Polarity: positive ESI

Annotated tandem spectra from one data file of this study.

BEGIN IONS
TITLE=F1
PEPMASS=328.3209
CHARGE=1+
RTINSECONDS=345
328.3209 999 C20H42NO2+ (precursor)
60.0446 467 C2H6NO+
310.3102 180 C20H40NO+ loss of H2O
298.3102 47 C19H40NO+ loss of CH2O
292.2996 28 C20H38N+ loss of 2 H2O
56.0497 24 C3H6N+
95.0855 23 C7H11+
81.0699 23 C6H9+
END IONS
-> Composition C20H42NO2+; not identified further.

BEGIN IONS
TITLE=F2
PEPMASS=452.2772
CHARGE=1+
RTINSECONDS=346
311.2581 999 C19H35O3+ loss of C2H8NO4P
452.2772 803 C21H43NO7P+ (precursor)
434.2667 380 C21H41NO6P+ loss of H2O
62.0603 306 C2H8NO+
280.2636 72 C18H34NO+ loss of C3H9O6P
391.2247 67 C19H36O6P+ loss of C2H7NO
69.0700 56 C5H9+
155.0106 43 C3H8O5P+
83.0856 43 C6H11+
81.0700 39
95.0857 33
237.2216 31
67.0544 30
216.0634 29
END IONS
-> Level 3: LPE 16:1 | C21H42NO7P | [M+H]+.

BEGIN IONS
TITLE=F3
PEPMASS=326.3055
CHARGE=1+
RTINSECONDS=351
326.3056 999 C20H40NO2+ (precursor)
308.2950 80 C20H38NO+ loss of H2O
296.2948 55 C19H38NO+ loss of CH2O
60.0447 52 C2H6NO+
95.0857 35 C7H11+
69.0700 34 C5H9+
81.0700 34 C6H9+
END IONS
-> Composition C20H40NO2+; not identified further.
Structure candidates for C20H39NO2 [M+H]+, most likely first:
- 2-amino-1-hydroxyicos-11-en-3-one, CCCCCCCCC=CCCCCCCCC(=O)C(N)CO: 0.18
- something else: 0.82

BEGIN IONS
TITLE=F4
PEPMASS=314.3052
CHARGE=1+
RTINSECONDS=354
314.3052 999 C19H40NO2+ (precursor)
284.2948 129 C18H38NO+ loss of CH2O
296.2947 108 C19H38NO+ loss of H2O
60.0446 49 C2H6NO+
268.3000 41 C18H38N+ loss of CH2O2
57.0701 24 C4H9+
56.0497 24 C3H6N+
95.0855 22 C7H11+
71.0856 19 C5H11+
81.0699 16 C6H9+
83.0855 16 C6H11+
69.0700 15 C5H9+
86.0601 14 C4H8NO+
85.1012 11 C6H13+
67.0544 11 C5H7+
278.2839 11 C19H36N+ loss of 2 H2O
97.1012 10 C7H13+
109.1012 10 C8H13+
254.2841 9 C17H36N+ loss of C2H4O2
70.0651 8 C4H8N+
266.2840 7 C18H36N+ loss of CH4O2
END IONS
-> Composition C19H40NO2+; not identified further.

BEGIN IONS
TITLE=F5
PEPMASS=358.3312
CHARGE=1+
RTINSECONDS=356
358.3315 999 C21H44NO3+ (precursor)
60.0446 472 C2H6NO+
300.2897 384 C18H38NO2+ loss of C3H6O
102.0914 283 C5H12NO+
282.2791 181 C18H36NO+ loss of C3H8O2
END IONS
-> Composition C21H44NO3+; not identified further.

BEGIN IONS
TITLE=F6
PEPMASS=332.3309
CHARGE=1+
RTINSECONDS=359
332.3308 999 C23H42N+ (precursor)
91.0542 261 C7H7+
240.2683 113 C16H34N+ loss of C7H8
58.0653 105 C3H8N+
END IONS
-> Benzyl-dimethyl-tetradecylammonium, CCCCCCCCCCCCCC[N+](C)(C)Cc1ccccc1 or a close isomer (C23H42N, [M]+). Class: Benzene and substituted derivatives.
Structure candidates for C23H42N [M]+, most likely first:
- Benzyl-dimethyl-tetradecylammonium, CCCCCCCCCCCCCC[N+](C)(C)Cc1ccccc1: 0.97
- something else: 0.03

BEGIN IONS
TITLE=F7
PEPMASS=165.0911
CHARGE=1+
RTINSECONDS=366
121.1012 999 C9H13+ loss of CO2
105.0699 183 C8H9+ loss of C2H4O2
165.0910 140 C10H13O2+ (precursor)
147.0805 66 C10H11O+ loss of H2O
123.0803 54 C8H11O+ loss of C2H2O
119.0856 53 C9H11+ loss of CH2O2
93.0699 37
79.0542 28
133.0760 22
120.0570 13
138.0675 11
END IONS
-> Composition C10H13O2+; not identified further. Class: Benzene and substituted derivatives.

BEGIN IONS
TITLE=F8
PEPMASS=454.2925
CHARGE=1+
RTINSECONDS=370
313.2735 999 C19H37O3+ loss of C2H8NO4P
454.2927 595 C21H45NO7P+ (precursor)
436.2820 328 C21H43NO6P+ loss of H2O
62.0602 301 C2H8NO+
393.2401 83 C19H38O6P+ loss of C2H7NO
282.2790 78 C18H36NO+ loss of C3H9O6P
57.0701 72 C4H9+
71.0856 69 C5H11+
85.1012 48 C6H13+
END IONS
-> Level 3: LPE 16:0 | C21H44NO7P | [M+H]+.

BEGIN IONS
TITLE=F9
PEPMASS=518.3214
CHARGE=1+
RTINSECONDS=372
518.3221 999 C24H50NNaO7P+ (precursor)
104.1070 647 C5H14NO+
459.2480 391 C21H41NaO7P+ loss of C3H9N
86.0964 101 C5H12N+
146.9818 78 C2H5NaO4P+
313.2731 52 C19H37O3+
END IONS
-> Lipid LPC 16:0 (C24H50NO7P, [M+Na]+), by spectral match.

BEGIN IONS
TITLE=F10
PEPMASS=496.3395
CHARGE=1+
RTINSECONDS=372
496.3394 999 C24H51NO7P+ (precursor)
184.0733 777 C5H15NO4P+
104.1070 721 C5H14NO+
86.0964 176 C5H12N+
478.3287 95 C24H49NO6P+ loss of H2O
124.9998 68 C2H6O4P+
60.0810 60 C3H10N+
313.2734 17
57.0701 12
END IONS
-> lysophosphatidylcholine; LPC 16:0; C24H50NO7P; [M+H]+.

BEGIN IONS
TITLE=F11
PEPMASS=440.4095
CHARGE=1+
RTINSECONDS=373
440.4097 999 C27H54NO3+ (precursor)
340.3210 162 C21H42NO2+ loss of C6H12O
283.2631 155 C18H35O2+ loss of C9H19NO
102.0914 69 C5H12NO+
62.0602 52 C2H8NO+
85.0648 29 C5H9O+
300.2896 22 C18H38NO2+ loss of C9H16O
57.0701 17 C4H9+
84.0808 15 C5H10N+
423.3318 14
81.0699 13 C6H9+
123.1168 12 C9H15+
END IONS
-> Ion C27H54NO3+, likely [M+H]+ of C27H53NO3; structure open.
Structure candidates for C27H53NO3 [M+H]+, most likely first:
- CCCCCCCCCCCCCCCC(=O)OCCN1C(C)(C)CC(O)CC1(C)C (in silico): 0.20
- something else: 0.80

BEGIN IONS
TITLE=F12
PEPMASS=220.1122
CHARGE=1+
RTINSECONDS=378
220.1122 999 C16H14N+ (precursor)
92.0495 121 C6H6N+ loss of C10H8
142.0653 56 C10H8N+ loss of C6H6
128.0620 40 C10H8+•
205.0887 26 C15H11N+•
143.0730 22 C10H9N+•
115.0542 15 C9H7+ loss of C7H7N
END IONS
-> Composition C16H14N+; not identified further. Class: Naphthalenes.

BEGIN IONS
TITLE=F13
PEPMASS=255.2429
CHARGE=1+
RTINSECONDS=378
130.1590 999 C8H20N+ loss of C7H11NO
255.2428 930 C15H31N2O+ (precursor)
156.1382 137 C9H18NO+ loss of C6H13N
57.0701 110 C4H9+ loss of C11H22N2O
74.0963 45 C4H12N+ loss of C11H19NO
83.0855 27
END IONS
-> Ion C15H31N2O+, likely [M+H]+ of C15H30N2O; structure open.
Structure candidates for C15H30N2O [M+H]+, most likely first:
- 1,1-dibutyl-3-cyclohexylurea, CCCCN(CCCC)C(=O)NC1CCCCC1: 0.32
- 3-cyclohexyl-1,1-bis(2-methylpropyl)urea, CC(C)CN(CC(C)C)C(=O)NC1CCCCC1: 0.17
- something else: 0.51

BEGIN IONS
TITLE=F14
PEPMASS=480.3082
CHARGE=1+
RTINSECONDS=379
339.2892 999 C21H39O3+ loss of C2H8NO4P
480.3093 711 C23H47NO7P+ (precursor)
462.2979 265 C23H45NO6P+ loss of H2O
62.0594 191 C2H8NO+
88.0393 105 C3H6NO2+
END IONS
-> Ion C23H47NO7P+, likely [M+H]+ of C23H46NO7P; structure open. Class: Glycerophospholipids.

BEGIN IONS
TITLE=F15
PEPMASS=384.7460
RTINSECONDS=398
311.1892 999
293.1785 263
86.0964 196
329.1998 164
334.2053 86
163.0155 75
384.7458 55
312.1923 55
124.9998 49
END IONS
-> Unassigned.

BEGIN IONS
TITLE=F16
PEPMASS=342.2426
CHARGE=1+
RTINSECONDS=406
150.0550 999 C8H8NO2+ loss of C14H24
342.2425 776 C22H32NO2+ (precursor)
190.0862 62 C11H12NO2+ loss of C11H20
81.0699 53 C6H9+
69.0699 46 C5H9+
274.1801 36
137.1326 31
95.0856 25
END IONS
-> Composition C22H32NO2+; not identified further.

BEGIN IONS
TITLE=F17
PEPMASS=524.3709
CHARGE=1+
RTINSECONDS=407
524.3708 999 C26H55NO7P+ (precursor)
184.0733 713 C5H15NO4P+
104.1069 626 C5H14NO+
86.0964 164 C5H12N+
506.3601 89 C26H53NO6P+ loss of H2O
124.9998 62 C2H6O4P+
60.0809 53 C3H10N+
END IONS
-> LPC 18:0, C26H54NO7P, [M+H]+; lysophosphatidylcholine by its class-specific fragments.

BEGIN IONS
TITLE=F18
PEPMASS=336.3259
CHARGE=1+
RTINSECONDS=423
336.3258 999 C22H42NO+ (precursor)
319.2995 719 C22H39O+ loss of NH3
301.2888 295 C22H37+ loss of H2O + NH3
95.0855 238 C7H11+
81.0700 228 C6H9+
69.0700 172 C5H9+
83.0856 169 C6H11+
END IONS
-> Composition C22H42NO+; not identified further.
